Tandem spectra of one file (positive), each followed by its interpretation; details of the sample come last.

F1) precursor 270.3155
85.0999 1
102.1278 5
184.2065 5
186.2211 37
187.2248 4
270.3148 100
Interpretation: Ion formula C18H40N+; adduct and structure open. Likely class: Organonitrogen compounds. Retention 356 s.
Fragment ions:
102.1278 C6H16N+
186.2211 C12H28N+
270.3148 C18H40N+ (precursor)

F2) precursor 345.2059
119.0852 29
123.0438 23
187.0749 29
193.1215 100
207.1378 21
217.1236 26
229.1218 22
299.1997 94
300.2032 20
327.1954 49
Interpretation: [M+H]+ of C21H28O4. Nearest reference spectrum 11-Nor-9-carboxy-.DELTA.9-THC, CCCCCc1cc(O)c2c(c1)OC(C)(C)C1CCC(C(=O)O)=CC21; the fit is partial, so an isomer is as likely. Retention 391 s.
Fragment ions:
119.0852 C9H11+
123.0438 C7H7O2+
187.0749 C12H11O2+
193.1215 C12H17O2+
229.1218 C15H17O2+
299.1997 C20H27O2+
327.1954 C21H27O3+

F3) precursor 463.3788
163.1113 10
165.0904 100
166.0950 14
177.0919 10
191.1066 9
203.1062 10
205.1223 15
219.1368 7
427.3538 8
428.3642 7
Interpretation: C29H51O4+; most likely C29H50O4 as [M+H]+. No structure assigned. Likely class: Prenol lipids. Retention 485 s.
Fragment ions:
163.1113 C11H15O+
165.0904 C10H13O2+
191.1066 C12H15O2+
203.1062 C13H15O2+
205.1223 C13H17O2+
219.1368 C14H19O2+
Structure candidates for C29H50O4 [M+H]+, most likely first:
Cc1c(C)c2c(c(C)c1O)CCC(C)(CCCC(C)CCCC(C)(O)CCCC(C)(C)O)O2 (0.22)
Cc1c(C)c2c(c(C)c1O)CCC(C)(CCCC(C)CC(O)CC(C)CCCC(C)(C)O)O2 (0.05)
CC1=C(C)C(=O)C(CCC(C)(O)CCCC(C)CCCC(C)CCCC(C)CO)=C(C)C1=O (0.04)
not listed (0.69)

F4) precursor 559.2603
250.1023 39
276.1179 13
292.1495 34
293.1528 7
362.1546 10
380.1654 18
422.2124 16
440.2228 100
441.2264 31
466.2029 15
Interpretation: C33H36FN2O5+; most likely C33H35FN2O5 as [M+H]+. No structure assigned. Retention 347 s.
Fragment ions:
250.1023 C17H13FN+
276.1179 C19H15FN+
292.1495 C20H19FN+
362.1546 C23H21FNO2+
380.1654 C23H23FNO3+
422.2124 C26H29FNO3+
440.2228 C26H31FNO4+

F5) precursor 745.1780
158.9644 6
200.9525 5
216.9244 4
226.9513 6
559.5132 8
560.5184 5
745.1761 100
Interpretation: Unassigned. Retention 679 s.

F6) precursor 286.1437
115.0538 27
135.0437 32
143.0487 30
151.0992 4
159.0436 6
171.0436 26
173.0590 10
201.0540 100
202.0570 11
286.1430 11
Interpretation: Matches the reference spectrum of Piperine. Formula C17H19NO3, ion [M+H]+, structure O=C(C=CC=Cc1ccc2c(c1)OCO2)N1CCCCC1. Retention 329 s.
Fragment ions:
115.0538 C9H7+
135.0437 C8H7O2+
143.0487 C10H7O+
159.0436 C10H7O2+
171.0436 C11H7O2+
173.0590 C11H9O2+
201.0540 C12H9O3+
286.1430 C17H20NO3+ (precursor)

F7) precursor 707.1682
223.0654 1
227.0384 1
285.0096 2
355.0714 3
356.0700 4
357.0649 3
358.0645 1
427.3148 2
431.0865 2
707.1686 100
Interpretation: No confident match or formula. Retention 557 s.

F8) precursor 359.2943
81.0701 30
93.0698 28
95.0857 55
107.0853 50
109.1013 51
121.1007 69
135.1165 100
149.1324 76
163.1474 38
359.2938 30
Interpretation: Ion formula C24H39O2+; adduct and structure open. Retention 411 s.
Fragment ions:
81.0701 C6H9+
93.0698 C7H9+
95.0857 C7H11+
107.0853 C8H11+
109.1013 C8H13+
121.1007 C9H13+
135.1165 C10H15+
149.1324 C11H17+
163.1474 C12H19+
359.2938 C24H39O2+ (precursor)

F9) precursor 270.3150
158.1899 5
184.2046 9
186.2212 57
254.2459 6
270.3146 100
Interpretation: Ion formula C18H40N+; adduct and structure open. Retention 606 s.
Fragment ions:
158.1899 C10H24N+
184.2046 C12H26N+
186.2212 C12H28N+
270.3146 C18H40N+ (precursor)

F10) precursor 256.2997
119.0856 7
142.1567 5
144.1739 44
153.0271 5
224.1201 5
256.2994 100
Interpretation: Ion formula C17H38N+; adduct and structure open. Retention 331 s.
Fragment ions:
144.1739 C9H22N+
256.2994 C17H38N+ (precursor)

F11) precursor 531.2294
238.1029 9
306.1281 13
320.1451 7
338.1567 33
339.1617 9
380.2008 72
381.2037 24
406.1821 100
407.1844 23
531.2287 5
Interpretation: No confident match or formula. Retention 361 s.

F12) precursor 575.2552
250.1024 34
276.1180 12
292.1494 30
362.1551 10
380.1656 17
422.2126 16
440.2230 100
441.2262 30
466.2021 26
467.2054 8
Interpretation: Level 3: C33H35FN2O6 | [M+H]+ | para-Hydroxyatorvastatin or isomer | CC(C)c1c(C(=O)Nc2ccc(O)cc2)c(-c2ccccc2)c(-c2ccc(F)cc2)n1CCC(O)CC(O)CC(=O)O Alternative with the same formula: ortho-Hydroxyatorvastatin (CC(C)c1c(C(=O)Nc2ccccc2O)c(-c2ccccc2)c(-c2ccc(F)cc2)n1CCC(O)CC(O)CC(=O)O). Retention 338 s.
Fragment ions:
250.1024 C17H13FN+
276.1180 C19H15FN+
292.1494 C20H19FN+
362.1551 C23H21FNO2+
422.2126 C26H29FNO3+
440.2230 C26H31FNO4+
466.2021 C27H29FNO5+

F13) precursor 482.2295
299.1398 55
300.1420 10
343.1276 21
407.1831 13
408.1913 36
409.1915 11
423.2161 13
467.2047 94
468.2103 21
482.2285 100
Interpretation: No confident match or formula. Retention 346 s.

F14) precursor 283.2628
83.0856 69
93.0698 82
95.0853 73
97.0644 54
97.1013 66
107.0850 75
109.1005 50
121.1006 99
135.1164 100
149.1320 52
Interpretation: Ion formula C18H35O2+; adduct and structure open. Likely class: Fatty Acyls. Retention 420 s.
Fragment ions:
83.0856 C6H11+
93.0698 C7H9+
95.0853 C7H11+
97.0644 C6H9O+
97.1013 C7H13+
107.0850 C8H11+
109.1005 C8H13+
121.1006 C9H13+
135.1164 C10H15+
149.1320 C11H17+

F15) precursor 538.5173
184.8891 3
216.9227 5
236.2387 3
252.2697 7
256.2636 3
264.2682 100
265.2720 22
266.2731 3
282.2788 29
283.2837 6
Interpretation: [M+H]+ of Cer 18:1;O2/16:0, C34H67NO3 (rule-based lipid annotation). Double-bond positions are not determined. Retention 634 s.
Fragment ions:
264.2682 C18H34N+
282.2788 C18H36NO+

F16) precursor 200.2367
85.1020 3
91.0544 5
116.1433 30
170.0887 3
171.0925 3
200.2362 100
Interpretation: Ion formula C13H30N+; adduct and structure open. Retention 727 s.
Fragment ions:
116.1433 C7H18N+
200.2362 C13H30N+ (precursor)

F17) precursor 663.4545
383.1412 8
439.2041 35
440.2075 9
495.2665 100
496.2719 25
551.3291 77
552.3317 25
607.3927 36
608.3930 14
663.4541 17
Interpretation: C42H63O4P, seen as [M+H]+. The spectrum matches Tris(2,4-di-tert-butylphenyl)phosphate, CC(C)(C)c1ccc(OP(=O)(Oc2ccc(C(C)(C)C)cc2C(C)(C)C)Oc2ccc(C(C)(C)C)cc2C(C)(C)C)c(C(C)(C)C)c1 (MSI level 2). Retention 653 s.
Fragment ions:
383.1412 C22H24O4P+
495.2665 C30H40O4P+
551.3291 C34H48O4P+
663.4541 C42H64O4P+ (precursor)

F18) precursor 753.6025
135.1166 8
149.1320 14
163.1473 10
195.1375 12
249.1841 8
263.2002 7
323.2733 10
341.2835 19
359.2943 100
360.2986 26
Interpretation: Ion formula C48H81O6+; adduct and structure open. Retention 411 s.
Fragment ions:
135.1166 C10H15+
149.1320 C11H17+
163.1473 C12H19+
195.1375 C12H19O2+
249.1841 C16H25O2+
263.2002 C17H27O2+
323.2733 C24H35+
341.2835 C24H37O+
359.2943 C24H39O2+

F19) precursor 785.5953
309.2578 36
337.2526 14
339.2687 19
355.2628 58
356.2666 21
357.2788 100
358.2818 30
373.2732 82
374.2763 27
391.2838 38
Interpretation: Ion formula C48H81O8+; adduct and structure open. Retention 334 s.
Fragment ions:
309.2578 C23H33+
337.2526 C24H33O+
339.2687 C24H35O+
355.2628 C24H35O2+
357.2788 C24H37O2+
373.2732 C24H37O3+
391.2838 C24H39O4+
Structure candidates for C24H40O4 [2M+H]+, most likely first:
Deoxycholic acid, CC(CCC(=O)O)C1CCC2C3CCC4CC(O)CCC4(C)C3CC(O)C12C (0.30)
ChenoDeoxyCholic acid, CC(CCC(=O)O)C1CCC2C3C(O)CC4CC(O)CCC4(C)C3CCC12C (0.13)
Hyodeoxycholic acid, CC(CCC(=O)O)C1CCC2C3CC(O)C4CC(O)CCC4(C)C3CCC12C (0.05)
CC(CCC(=O)O)C1CCC2C3CCC4CC(O)CCC4(C)C3C(O)CC12C (0.04)
1beta,3alpha-Dihydroxy-5beta-cholan-24-oic Acid, CC(CCC(=O)O)C1CCC2C3CCC4CC(O)CC(O)C4(C)C3CCC12C (0.03)
not listed (0.45)

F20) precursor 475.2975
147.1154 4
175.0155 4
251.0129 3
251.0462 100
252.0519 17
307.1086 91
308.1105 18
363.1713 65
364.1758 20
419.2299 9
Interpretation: C28H44O4P+; most likely C28H43O4P as [M+H]+. No structure assigned. Likely class: Organic phosphoric acids and derivatives. Retention 468 s.
Fragment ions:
175.0155 C6H8O4P+
251.0462 C12H12O4P+
307.1086 C16H20O4P+
363.1713 C20H28O4P+
Structure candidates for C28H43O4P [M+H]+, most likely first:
bis(2,4-ditert-butylphenyl) hydrogen phosphate, CC(C)(C)c1ccc(OP(=O)(O)Oc2ccc(C(C)(C)C)cc2C(C)(C)C)c(C(C)(C)C)c1 (0.30)
bis(2,6-ditert-butylphenyl) hydrogen phosphate, CC(C)(C)c1cccc(C(C)(C)C)c1OP(=O)(O)Oc1c(C(C)(C)C)cccc1C(C)(C)C (0.07)
CC(C)(C)CC(C)(C)c1ccc(OP(=O)(O)Oc2ccc(C(C)(C)CC(C)(C)C)cc2)cc1 (0.04)
bis(3,5-ditert-butylphenyl) hydrogen phosphate, CC(C)(C)c1cc(OP(=O)(O)Oc2cc(C(C)(C)C)cc(C(C)(C)C)c2)cc(C(C)(C)C)c1 (0.03)
not listed (0.56)

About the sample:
Species: Homo sapiens
Mass spectrometer: maXis
Study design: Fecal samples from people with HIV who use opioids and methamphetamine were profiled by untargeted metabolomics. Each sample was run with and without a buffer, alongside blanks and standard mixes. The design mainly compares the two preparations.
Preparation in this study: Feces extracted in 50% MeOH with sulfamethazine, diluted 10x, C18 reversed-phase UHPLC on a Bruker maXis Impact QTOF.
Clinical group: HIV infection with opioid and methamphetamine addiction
Treatment: no buffer
Method: C18 RP-UHPLC, Bruker maXis Impact
Material: feces
Extract: 50% methanol
Project: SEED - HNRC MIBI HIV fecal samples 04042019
Keywords: CMI, SEED, HIV, fecal, Human
